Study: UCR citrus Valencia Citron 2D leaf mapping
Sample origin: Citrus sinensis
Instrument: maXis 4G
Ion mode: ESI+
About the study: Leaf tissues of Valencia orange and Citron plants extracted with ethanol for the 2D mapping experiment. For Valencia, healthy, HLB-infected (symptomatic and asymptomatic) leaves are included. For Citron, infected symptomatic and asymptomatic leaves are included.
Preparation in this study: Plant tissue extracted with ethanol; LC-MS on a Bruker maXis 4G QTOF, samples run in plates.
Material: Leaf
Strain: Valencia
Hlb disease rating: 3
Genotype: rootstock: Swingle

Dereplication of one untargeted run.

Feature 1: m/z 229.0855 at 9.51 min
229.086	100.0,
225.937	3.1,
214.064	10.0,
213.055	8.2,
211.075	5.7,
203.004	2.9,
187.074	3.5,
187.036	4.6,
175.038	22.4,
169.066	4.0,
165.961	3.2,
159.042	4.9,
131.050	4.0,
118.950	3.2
Composition C14H13O3+; not identified further. (p = 1.00).
Candidates for C14H12O3 [M+H]+, with the chance of each: Seselin, CC1(C)C=Cc2c(ccc3ccc(=O)oc23)O1, p=0.23; 2,2-dimethylpyrano[3,2-c]chromen-5-one, CC1(C)C=Cc2c(c3ccccc3oc2=O)O1, p=0.06; not listed, p=0.71
Annotated peaks: 131.050 = C9H7O+ loss of C5H6O2; 169.066 = C12H9O+ loss of C2H4O2; 175.038 = C10H7O3+ loss of C4H6; 211.075 = C14H11O2+ loss of H2O; 213.055 = C13H9O3+ loss of CH4; 229.086 = precursor

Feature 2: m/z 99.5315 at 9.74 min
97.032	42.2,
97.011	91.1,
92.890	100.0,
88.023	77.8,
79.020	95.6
Unassigned.

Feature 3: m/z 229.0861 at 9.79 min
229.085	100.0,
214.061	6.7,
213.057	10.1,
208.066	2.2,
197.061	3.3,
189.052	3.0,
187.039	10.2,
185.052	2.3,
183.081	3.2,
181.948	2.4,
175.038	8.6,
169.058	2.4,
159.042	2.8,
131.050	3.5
Composition C14H13O3+; not identified further. (p = 0.99).
Annotated peaks: 131.050 = C9H7O+ loss of C5H6O2; 175.038 = C10H7O3+ loss of C4H6; 183.081 = C13H11O+ loss of CH2O2; 187.039 = C11H7O3+ loss of C3H6; 197.061 = C13H9O2+ loss of CH4O; 213.057 = C13H9O3+ loss of CH4; 229.085 = precursor

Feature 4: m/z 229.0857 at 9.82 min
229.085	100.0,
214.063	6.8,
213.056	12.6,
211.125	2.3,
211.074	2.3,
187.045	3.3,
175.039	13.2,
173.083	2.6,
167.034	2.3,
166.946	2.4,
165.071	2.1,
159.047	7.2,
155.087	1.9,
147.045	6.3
Composition C14H13O3+; not identified further. (p = 1.00).
Candidates, with the chance of each: Marmesin, CC(C)(O)C1Cc2cc3ccc(=O)oc3cc2O1 as [M+H-H2O]+, p=0.24; angenomalin, C=C(C)C1Cc2c(ccc3ccc(=O)oc23)O1 as [M+H]+, p=0.06; not listed, p=0.70
Annotated peaks: 147.045 = C9H7O2+ loss of C5H6O; 155.087 = C12H11+ loss of C2H2O3; 165.071 = C13H9+ loss of CH2O2 + H2O; 175.039 = C10H7O3+ loss of C4H6; 211.074 = C14H11O2+ loss of H2O; 213.056 = C13H9O3+ loss of CH4; 229.085 = precursor

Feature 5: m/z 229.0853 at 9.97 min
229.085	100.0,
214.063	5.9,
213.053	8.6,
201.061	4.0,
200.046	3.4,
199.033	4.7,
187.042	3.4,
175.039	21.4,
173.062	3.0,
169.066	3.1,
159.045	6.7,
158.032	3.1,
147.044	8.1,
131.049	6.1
Composition C14H13O3+; not identified further. Likely class: Coumarins and derivatives. (p = 1.00).
Candidates, with the chance of each: Marmesin, CC(C)(O)C1Cc2cc3ccc(=O)oc3cc2O1 as [M+H-H2O]+, p=0.23; Aegelinol, CC1(C)Oc2cc3oc(=O)ccc3cc2CC1O as [M+H-H2O]+, p=0.05; 2-prop-1-en-2-yl-2,3-dihydrofuro[2,3-g]chromen-6-one, C=C(C)C1Cc2cc3oc(=O)ccc3cc2O1 as [M+H]+, p=0.03; 2,2-dimethylpyrano[3,2-h]chromen-9-one, CC1(C)C=Cc2ccc3ccc(=O)oc3c2O1 as [M+H]+, p=0.03; not listed, p=0.66
Annotated peaks: 131.049 = C9H7O+ loss of C5H6O2; 147.044 = C9H7O2+ loss of C5H6O; 159.045 = C10H7O2+ loss of C4H6O; 169.066 = C12H9O+ loss of C2H4O2; 175.039 = C10H7O3+ loss of C4H6; 213.053 = C13H9O3+ loss of CH4; 229.085 = precursor

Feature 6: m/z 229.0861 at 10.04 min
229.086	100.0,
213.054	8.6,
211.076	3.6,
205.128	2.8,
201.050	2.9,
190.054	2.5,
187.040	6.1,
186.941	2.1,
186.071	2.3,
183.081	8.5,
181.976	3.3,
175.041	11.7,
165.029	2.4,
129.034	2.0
Composition C14H13O3+; not identified further. (p = 0.98).
Candidates, with the chance of each: Marmesin, CC(C)(O)C1Cc2cc3ccc(=O)oc3cc2O1 as [M+H-H2O]+, p=0.12; Seselin, CC1(C)C=Cc2c(ccc3ccc(=O)oc23)O1 as [M+H]+, p=0.11; 2-prop-1-en-2-yl-2,3-dihydrofuro[2,3-g]chromen-6-one, C=C(C)C1Cc2cc3oc(=O)ccc3cc2O1 as [M+H]+, p=0.04; not listed, p=0.73
Annotated peaks: 129.034 = C9H5O+; 175.041 = C10H7O3+ loss of C4H6; 183.081 = C13H11O+ loss of CH2O2; 187.040 = C11H7O3+ loss of C3H6; 211.076 = C14H11O2+ loss of H2O; 213.054 = C13H9O3+ loss of CH4; 229.086 = precursor

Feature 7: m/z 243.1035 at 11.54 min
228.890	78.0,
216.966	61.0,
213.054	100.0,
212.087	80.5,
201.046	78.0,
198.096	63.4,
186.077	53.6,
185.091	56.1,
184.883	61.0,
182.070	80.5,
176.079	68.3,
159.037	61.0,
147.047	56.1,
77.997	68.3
Unassigned.

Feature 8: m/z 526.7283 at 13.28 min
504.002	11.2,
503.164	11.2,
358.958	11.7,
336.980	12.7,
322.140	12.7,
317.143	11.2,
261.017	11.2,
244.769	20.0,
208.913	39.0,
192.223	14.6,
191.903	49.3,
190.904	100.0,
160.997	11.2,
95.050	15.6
Unassigned.

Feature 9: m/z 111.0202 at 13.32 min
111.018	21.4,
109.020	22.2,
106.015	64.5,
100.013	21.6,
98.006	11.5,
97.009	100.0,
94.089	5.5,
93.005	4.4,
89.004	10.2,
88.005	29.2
No annotation.

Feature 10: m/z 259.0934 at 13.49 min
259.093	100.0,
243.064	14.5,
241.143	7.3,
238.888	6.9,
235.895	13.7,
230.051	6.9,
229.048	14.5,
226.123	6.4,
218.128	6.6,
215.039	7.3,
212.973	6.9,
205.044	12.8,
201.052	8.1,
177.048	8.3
No annotation.

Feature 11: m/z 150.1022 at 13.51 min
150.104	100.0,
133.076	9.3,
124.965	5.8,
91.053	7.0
Ion C8H12N3+, likely [M+H]+ of C8H11N3; structure open. (p = 0.91).
Candidates for C8H11N3 [M+H]+, with the chance of each: N'-amino-2-phenylethanimidamide, NN=C(N)Cc1ccccc1, p=0.09; 3a,7a-dihydro-1H-indazol-7-ylmethanamine, NCC1=CC=CC2C=NNC12, p=0.08; not listed, p=0.83
Annotated peaks: 91.053 = C7H7+ loss of CH5N3; 133.076 = C8H9N2+ loss of NH3; 150.104 = precursor

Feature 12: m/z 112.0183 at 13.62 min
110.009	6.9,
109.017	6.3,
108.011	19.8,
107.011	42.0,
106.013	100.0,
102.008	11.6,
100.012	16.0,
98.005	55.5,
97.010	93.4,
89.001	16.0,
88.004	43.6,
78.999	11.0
No confident match or formula.

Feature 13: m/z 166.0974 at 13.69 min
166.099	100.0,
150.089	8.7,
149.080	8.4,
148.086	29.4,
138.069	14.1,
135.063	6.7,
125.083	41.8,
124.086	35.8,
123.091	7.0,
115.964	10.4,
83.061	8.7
Ion C8H12N3O+, likely [M+H]+ of C8H11N3O; structure open. (p = 0.89).
Candidates for C8H11N3O [M+H]+, with the chance of each: N-(4,6-dimethylpyrimidin-2-yl)acetamide, CC(=O)Nc1nc(C)cc(C)n1, p=0.35; N-(2,4-diaminophenyl)acetamide, CC(=O)Nc1ccc(N)cc1N, p=0.05; not listed, p=0.60
Annotated peaks: 83.061 = C4H7N2+ loss of C4H5NO; 123.091 = C7H11N2+ loss of HNCO; 124.086 = C6H10N3+ loss of C2H2O; 148.086 = C8H10N3+ loss of H2O; 166.099 = precursor

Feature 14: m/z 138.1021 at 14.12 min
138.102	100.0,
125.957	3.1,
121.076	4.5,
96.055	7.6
Ion C7H12N3+, likely [M+H]+ of C7H11N3; structure open. Likely class: Organonitrogen compounds. (p = 0.98).
Candidates for C7H11N3 [M+H]+, with the chance of each: Isaxonine, CC(C)Nc1ncccn1, p=0.39; not listed, p=0.61
Annotated peaks: 96.055 = C4H6N3+ loss of C3H6; 121.076 = C7H9N2+ loss of NH3; 138.102 = precursor
